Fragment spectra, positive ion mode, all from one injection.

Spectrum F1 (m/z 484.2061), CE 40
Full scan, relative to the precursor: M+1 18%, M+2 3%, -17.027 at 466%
243.099 4
187.037 4
178.951 4
169.026 5 C4H10O5P+
145.122 11 C8H17O2+
125.000 15 C2H6O4P+
101.096 14 C6H13O+
98.984 7 H4O4P+
89.060 100 C4H9O2+
83.085 4
73.065 9 C4H9O+
57.070 23 C4H9+
55.055 7 C4H7+
Annotation: Likely formula C16H36O11P2 ([M+NH4]+, ion C16H40NO11P2+). Class: Organic phosphoric acids and derivatives. (p = 0.93). Retention time: 374 s.
Possible structures for C16H36O11P2 [M+NH4]+ (probability): CCCCOCCOCCOP(=O)(O)OP(=O)(O)OCCOCCOCCCC (in silico) 0.21; other 0.79

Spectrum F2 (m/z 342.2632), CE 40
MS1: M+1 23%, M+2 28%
296.294 4
241.236 4
187.977 5
159.149 5
154.853 3
144.101 3
142.123 14 C8H16NO+
106.086 4
89.060 8
85.028 100 C4H5O2+
60.081 10 C3H10N+
59.061 85
Annotation: Ion formula C19H36NO4+; adduct and structure open. Class: Fatty Acyls. (p = 1.00). Retention time: 356 s.

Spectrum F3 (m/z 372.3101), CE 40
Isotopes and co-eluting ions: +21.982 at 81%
324.324 32
175.981 19
145.158 20 C9H21O+
85.029 100 C4H5O2+
63.907 16
Annotation: Ion formula C21H42NO4+; adduct and structure open. Class: Fatty Acyls. (p = 0.96). Retention time: 348 s.

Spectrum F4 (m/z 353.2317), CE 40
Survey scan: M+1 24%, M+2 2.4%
157.102 12 C12H13+ (loss of C8H20O5)
129.055 22 C6H9O3+
119.086 17 C9H11+
111.044 96 C6H7O2+
105.070 14 C8H9+
101.060 100 C5H9O2+
99.080 12 C6H11O+
93.070 17 C7H9+
91.054 20 C7H7+
83.049 50 C5H7O+
71.086 22 C5H11+
69.070 11 C5H9+
67.054 12 C5H7+
55.055 37 C4H7+
Annotation: Ion formula C20H33O5+; adduct and structure open. (p = 1.00). Retention time: 349 s.

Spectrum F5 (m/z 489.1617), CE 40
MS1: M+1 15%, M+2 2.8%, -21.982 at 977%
283.080 8
265.081 100 C8H19NaO6P+
227.017 3
191.008 2
185.115 56 C8H18NaO3+
146.982 3
89.060 9 C4H9O2+
Annotation: Likely formula C16H36O11P2 ([M+Na]+, ion C16H36NaO11P2+). (p = 0.95). Retention time: 379 s.
Possible structures for C16H36O11P2 [M+Na]+ (probability): CCCCOCCOCCOP(=O)(O)OP(=O)(O)OCCOCCOCCCC (in silico) 0.21; other 0.79

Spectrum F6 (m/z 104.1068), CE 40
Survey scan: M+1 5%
104.107 100 C5H14NO+ (precursor)
60.081 20 C3H10N+ protonated trimethylamine
59.073 1
58.065 2 C3H8N+ dimethyliminium
Annotation: C5H14NO, seen as [M]+; assigned to Choline, C[N+](C)(C)CCO. Class: Organonitrogen compounds. (p = 0.93). Retention time: 487 s.
Possible structures for C5H14NO [M]+ (probability): Choline, C[N+](C)(C)CCO 0.93; other 0.07

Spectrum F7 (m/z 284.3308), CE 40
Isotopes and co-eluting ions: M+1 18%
284.331 100 C19H42N+ (precursor)
185.067 1
174.007 1
133.932 1
85.101 1 C6H13+ (loss of C13H29N)
71.086 2 C5H11+
60.081 13 C3H10N+
58.065 1 C3H8N+
57.070 3 C4H9+
Annotation: Likely formula C19H42N ([M]+, ion C19H42N+). Class: Organonitrogen compounds. (p = 1.00). Retention time: 325 s.
Possible structures for C19H42N [M]+ (probability): cetrimonium, CCCCCCCCCCCCCCCC[N+](C)(C)C 0.18; other 0.82

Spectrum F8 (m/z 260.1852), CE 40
242.212 18
134.996 28
119.919 16
116.986 60
112.895 21
101.096 34 C6H13O+ (loss of C7H13NO3)
99.044 46 C5H7O2+ (loss of C8H19NO2)
98.984 21
98.975 49
89.060 65 C4H9O2+ (loss of C9H17NO2)
85.029 100 C4H5O2+ (loss of C9H21NO2)
57.070 22 C4H9+
Annotation: Ion formula C13H26NO4+; adduct and structure open. (p = 0.96). Retention time: 444 s.

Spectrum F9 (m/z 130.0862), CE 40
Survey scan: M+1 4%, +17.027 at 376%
86.096 100 C5H12N+ (loss of CO2)
69.070 7 C5H9+ (loss of CH3NO2)
Annotation: Ion formula C6H12NO2+; adduct and structure open. (p = 1.00). Retention time: 724 s.

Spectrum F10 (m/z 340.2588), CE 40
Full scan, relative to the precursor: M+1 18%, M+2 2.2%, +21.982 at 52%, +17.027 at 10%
340.259 28 C18H34N3O3+ (precursor)
322.249 32 C18H32N3O2+ (loss of H2O)
226.191 22 C12H24N3O+ (loss of C6H10O2)
213.196 77 C12H25N2O+ (loss of C6H9NO2)
210.149 6 C12H20NO2+ (loss of C6H14N2O)
209.165 18 C12H21N2O+ (loss of C6H13NO2)
196.170 35 C12H22NO+ (loss of C6H12N2O2)
126.091 9 C7H12NO+
117.138 7 C6H17N2+
114.091 27 C6H12NO+
100.112 100 C6H14N+
96.081 6 C6H10N+
83.085 7 C6H11+
69.070 5 C5H9+
Annotation: Likely formula C18H33N3O3 ([M+H]+, ion C18H34N3O3+). (p = 0.90). Retention time: 341 s.
Possible structures for C18H33N3O3 [M+H]+ (probability): O=C1CCCCCNC(=O)CCCCC(=O)NCCCCCCN1 (in silico) 0.17; O=C1CCCCCNC(=O)CCCCCNC(=O)CCCCCN1 0.12; other 0.71

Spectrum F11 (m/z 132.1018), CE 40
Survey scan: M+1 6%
132.102 3 C6H14NO2+ (precursor)
86.096 100 C5H12N+ (loss of CH2O2)
86.018 6
77.013 21
69.070 7 C5H9+ (loss of CH5NO2)
68.008 5
61.040 4
56.965 4
Annotation: Likely formula C6H13NO2 ([M+H]+, ion C6H14NO2+). Class: Carboxylic acids and derivatives. (p = 0.91). Retention time: 384 s.
Possible structures for C6H13NO2 [M+H]+ (probability): Leucine, CC(C)CC(N)C(=O)O 0.46; Isoleucine, CCC(C)C(N)C(=O)O 0.08; Norleucine, CCCCC(N)C(=O)O 0.03; other 0.43

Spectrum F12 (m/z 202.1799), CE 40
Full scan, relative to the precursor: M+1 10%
202.180 92 C11H24NO2+ (precursor)
184.169 6
146.117 3 C7H16NO2+ (loss of C4H8)
123.117 6 C9H15+ (loss of C2H9NO2)
102.091 100 C5H12NO+ (loss of C6H12O)
85.065 8 C5H9O+ (loss of C6H15NO)
81.070 3 C6H9+ (loss of C5H15NO2)
62.060 41 C2H8NO+ (loss of C9H16O)
57.070 4
Annotation: Putatively 4-Hydroxy-1-(2-hydroxyethyl)-2,2,6,6-tetramethylpiperidine (C11H23NO2, [M+H]+): C1C(O)CC(C)(C)N(CCO)C1(C)C. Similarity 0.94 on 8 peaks. Retention time: 895 s.

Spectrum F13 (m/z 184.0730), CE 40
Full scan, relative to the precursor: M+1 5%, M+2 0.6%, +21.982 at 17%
184.073 75 C5H15NO4P+ (precursor)
125.000 78 C2H6O4P+ (loss of C3H9N)
104.107 4
98.984 5 H4O4P+ (loss of C5H11N)
86.096 100 C5H12N+ (loss of H3PO4)
71.073 5
60.081 17 C3H10N+ (loss of C2H5O4P)
Annotation: Ion formula C5H15NO4P+; adduct and structure open. (p = 1.00). Retention time: 657 s.

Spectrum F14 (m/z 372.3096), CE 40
324.327 5
283.263 21
269.267 25
268.264 8
253.216 3
144.102 2 C7H14NO2+
97.101 3
95.086 3 C7H11+
88.076 3
85.028 100 C4H5O2+
71.086 4 C5H11+
69.070 2 C5H9+
60.081 8 C3H10N+
57.070 5 C4H9+
Annotation: [M]+ of C21H42NO4. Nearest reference: CAR 14:0; the fit is partial. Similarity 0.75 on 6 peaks. Retention time: 325 s.

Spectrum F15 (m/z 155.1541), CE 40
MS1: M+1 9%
155.154 100 C9H19N2+ (precursor)
135.174 1
134.852 1
126.132 1
83.085 7 C6H11+ (loss of C3H8N2)
73.076 61 C3H9N2+ (loss of C6H10)
59.060 1
55.054 3 C4H7+ (loss of C5H12N2)
Annotation: Likely formula C9H18N2 ([M+H]+, ion C9H19N2+). Class: Organonitrogen compounds. (p = 0.86). Retention time: 372 s.
Possible structures for C9H18N2 [M+H]+ (probability): N'-cyclohexyl-N,N-dimethylmethanimidamide, CN(C)C=NC1CCCCC1 0.06; N'-cyclohexylpropanimidamide, CCC(N)=NC1CCCCC1 0.04; N-cyclohexyl-N,N'-dimethylmethanimidamide, CN=CN(C)C1CCCCC1 0.03; other 0.87

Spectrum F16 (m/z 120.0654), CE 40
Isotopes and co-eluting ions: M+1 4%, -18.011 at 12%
120.066 6 C4H10NO3+ (precursor)
102.055 27 C4H8NO2+ (loss of H2O)
84.044 6 C4H6NO+ (loss of 2 H2O)
74.060 100 C3H8NO+ (loss of CH2O2)
57.034 4
56.050 58 C3H6N+ (loss of CH2O2 + H2O)
Annotation: Likely formula C4H9NO3 ([M+H]+, ion C4H10NO3+). Class: Carboxylic acids and derivatives. (p = 1.00). Retention time: 520 s.
Possible structures for C4H9NO3 [M+H]+ (probability): threonine, CC(O)C(N)C(=O)O 0.16; other 0.84

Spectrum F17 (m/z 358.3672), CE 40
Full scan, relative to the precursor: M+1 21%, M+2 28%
358.368 100 C22H48NO2+ (precursor)
340.357 21 C22H46NO+ (loss of H2O)
314.341 2 C20H44NO+ (loss of C2H4O)
133.086 2
106.086 20
102.091 7
89.060 6
88.076 26
85.101 4 C6H13+
71.086 5 C5H11+
70.065 11
59.049 1
58.065 1
57.070 7 C4H9+
Annotation: Ion formula C22H48NO2+; adduct and structure open. (p = 1.00). Retention time: 321 s.

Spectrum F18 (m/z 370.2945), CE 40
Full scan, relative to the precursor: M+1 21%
324.326 2
144.102 3
85.028 100 C4H5O2+
60.081 7 C3H10N+
57.070 2
Annotation: Ion formula C21H40NO4+; adduct and structure open. (p = 1.00). Retention time: 337 s.

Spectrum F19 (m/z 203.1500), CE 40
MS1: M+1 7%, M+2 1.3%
203.150 32 C8H19N4O2+ (precursor)
172.108 4 C7H14N3O2+ (loss of CH5N)
158.129 41 C7H16N3O+ (loss of CH3NO)
158.093 6 C6H12N3O2+ (loss of C2H7N)
129.139 51 C7H17N2+ (loss of CH2N2O2)
116.071 67 C5H10NO2+ (loss of C3H9N3)
115.087 8 C5H11N2O+ (loss of C3H8N2O)
112.112 100 C7H14N+ (loss of CH5N3O2)
88.087 51 C3H10N3+ (loss of C5H9NO2)
84.081 13 C5H10N+ (loss of C3H9N3O2)
72.081 10 C4H10N+ (loss of C4H9N3O2)
71.060 23 C3H7N2+ (loss of C5H12N2O2)
70.065 87 C4H8N+ (loss of C4H11N3O2)
58.065 9 C3H8N+ (loss of C5H11N3O2)
Annotation: Likely formula C8H18N4O2 ([M+H]+, ion C8H19N4O2+). Class: Carboxylic acids and derivatives. (p = 0.94). Retention time: 696 s.
Possible structures for C8H18N4O2 [M+H]+ (probability): Symmetric dimethylarginine, CN=C(NC)NCCCC(N)C(=O)O 0.24; other 0.76

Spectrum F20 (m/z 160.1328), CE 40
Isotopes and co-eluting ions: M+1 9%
144.065 15
116.071 28 C5H10NO2+ (loss of C3H8)
103.064 5
103.039 21
102.091 6 C5H12NO+ (loss of C3H6O)
102.063 4
98.060 100 C5H8NO+ (loss of C3H10O)
85.028 6 C4H5O2+ (loss of C4H13N)
70.065 7 C4H8N+ (loss of C4H10O2)
60.081 16 C3H10N+ (loss of C5H8O2)
56.050 3
55.054 2
55.018 3
Annotation: Ion formula C8H18NO2+; adduct and structure open. (p = 0.96). Retention time: 536 s.

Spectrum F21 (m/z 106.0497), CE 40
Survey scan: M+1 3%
106.050 4 C3H8NO3+ (precursor)
88.039 15 C3H6NO2+ (loss of H2O)
70.029 3
60.045 100 C2H6NO+ (loss of CH2O2)
Annotation: C3H7NO3, seen as [M+H]+; assigned to SERINE, NC(CO)C(=O)O. Class: Carboxylic acids and derivatives. (p = 0.92). Retention time: 540 s.
Possible structures for C3H7NO3 [M+H]+ (probability): SERINE, NC(CO)C(=O)O 0.92; other 0.08

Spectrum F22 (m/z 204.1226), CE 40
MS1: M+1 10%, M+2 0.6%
204.123 7 C9H18NO4+ (precursor)
145.049 6 C6H9O4+ (loss of C3H9N)
144.102 4
85.028 100 C4H5O2+ (loss of C5H13NO2)
60.081 9 C3H10N+ (loss of C6H8O4)
Annotation: Ion formula C9H18NO4+; adduct and structure open. Class: Carboxylic acids and derivatives. (p = 1.00). Retention time: 468 s.

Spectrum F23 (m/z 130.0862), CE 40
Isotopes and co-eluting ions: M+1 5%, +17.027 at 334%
86.096 100 C5H12N+ (loss of CO2)
69.070 5 C5H9+ (loss of CH3NO2)
Annotation: Ion formula C6H12NO2+; adduct and structure open. (p = 1.00). Retention time: 746 s.

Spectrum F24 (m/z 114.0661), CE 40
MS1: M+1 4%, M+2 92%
114.066 100 C4H8N3O+ (precursor)
96.080 2
86.071 16 C3H8N3+ (loss of CO)
72.044 1 C3H6NO+ (loss of CH2N2)
68.050 1
67.926 1
60.009 1
Annotation: Ion formula C4H8N3O+; adduct and structure open. Class: Carboxylic acids and derivatives. May be an in-source fragment. (p = 1.00). Retention time: 828 s.

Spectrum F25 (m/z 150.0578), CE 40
133.058 3
133.032 8 C5H9O2S+ (loss of NH3)
132.054 16
130.050 4
104.059 17
104.053 11 C4H10NS+ (loss of CH2O2)
102.055 21 C4H8NO2+ (loss of CH4S)
86.048 30
85.048 13
85.028 3
84.044 100 C4H6NO+ (loss of CH6OS)
76.076 2
61.011 7 C2H5S+ (loss of C3H7NO2)
56.050 23 C3H6N+ (loss of C2H6O2S)
Annotation: Ion formula C5H12NO2S+; adduct and structure open. Class: Carboxylic acids and derivatives. (p = 0.99). Retention time: 529 s.

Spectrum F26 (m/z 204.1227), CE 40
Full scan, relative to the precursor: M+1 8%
204.123 5 C9H18NO4+ (precursor)
158.129 6
145.050 4 C6H9O4+ (loss of C3H9N)
144.102 3
130.142 6
129.139 3
113.115 12
112.112 7 C7H14N+ (loss of C2H4O4)
85.028 100 C4H5O2+ (loss of C5H13NO2)
71.049 2
60.081 12 C3H10N+ (loss of C6H8O4)
Annotation: Ion formula C9H18NO4+; adduct and structure open. Class: Carboxylic acids and derivatives. (p = 1.00). Retention time: 491 s.

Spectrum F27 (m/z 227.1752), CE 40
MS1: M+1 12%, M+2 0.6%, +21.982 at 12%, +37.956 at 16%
227.175 3 C12H23N2O2+ (precursor)
209.165 9 C12H21N2O+ (loss of H2O)
100.112 100 C6H14N+ (loss of C6H9NO2)
83.085 6 C6H11+ (loss of C6H12N2O2)
55.055 4 C4H7+ (loss of C8H16N2O2)
Annotation: Ion formula C12H23N2O2+; adduct and structure open. (p = 1.00). Retention time: 301 s.

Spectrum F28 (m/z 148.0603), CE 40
130.086 3
89.040 2
84.081 2
74.024 100 C2H4NO2+ (loss of C3H6O2)
60.081 2
Annotation: Likely formula C5H9NO4 ([M+H]+, ion C5H10NO4+). Class: Carboxylic acids and derivatives. (p = 1.00). Retention time: 466 s.
Possible structures for C5H9NO4 [M+H]+ (probability): threo-beta-Methylaspartic acid, CC(C(=O)O)C(N)C(=O)O 0.49; 5-Hydroxy-4-oxo-norvaline, NC(CC(=O)CO)C(=O)O 0.22; 2-amino-4-hydroxy-3-oxopentanoic acid, CC(O)C(=O)C(N)C(=O)O 0.11; COC(=O)CC(N)C(=O)O 0.10; other 0.08

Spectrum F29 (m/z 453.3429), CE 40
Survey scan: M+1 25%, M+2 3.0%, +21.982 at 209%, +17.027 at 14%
453.343 18 C24H45N4O4+ (precursor)
435.333 6 C24H43N4O3+ (loss of H2O)
336.228 6 C18H30N3O3+ (loss of C6H15NO)
326.280 12 C18H36N3O2+ (loss of C6H9NO2)
228.159 6 C12H22NO3+
227.175 6 C12H23N2O2+
226.191 22 C12H24N3O+
210.149 76 C12H20NO2+
209.165 73 C12H21N2O+
182.154 30 C11H20NO+
139.087 10 C7H11N2O+
128.071 9 C6H10NO2+
100.112 100 C6H14N+
83.086 9 C6H11+
Annotation: Ion formula C24H45N4O4+; adduct and structure open. Class: Lactams. (p = 0.99). Retention time: 360 s.

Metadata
Organism: Mus musculus
Mass spectrometer: Thermo Q Exactive Orbitrap
Study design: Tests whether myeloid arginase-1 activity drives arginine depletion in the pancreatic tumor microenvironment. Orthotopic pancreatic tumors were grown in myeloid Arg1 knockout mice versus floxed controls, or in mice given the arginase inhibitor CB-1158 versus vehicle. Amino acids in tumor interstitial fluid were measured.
Sample metadata: treatment: vehicle (saline, oral gavage); time: 2 hours after treatment; material: tumor interstitial fluid (pancreatic ductal adenocarcinoma); chromatography: HILIC; XBridge Amide (100 x 4.6mm,3.5um)
Study: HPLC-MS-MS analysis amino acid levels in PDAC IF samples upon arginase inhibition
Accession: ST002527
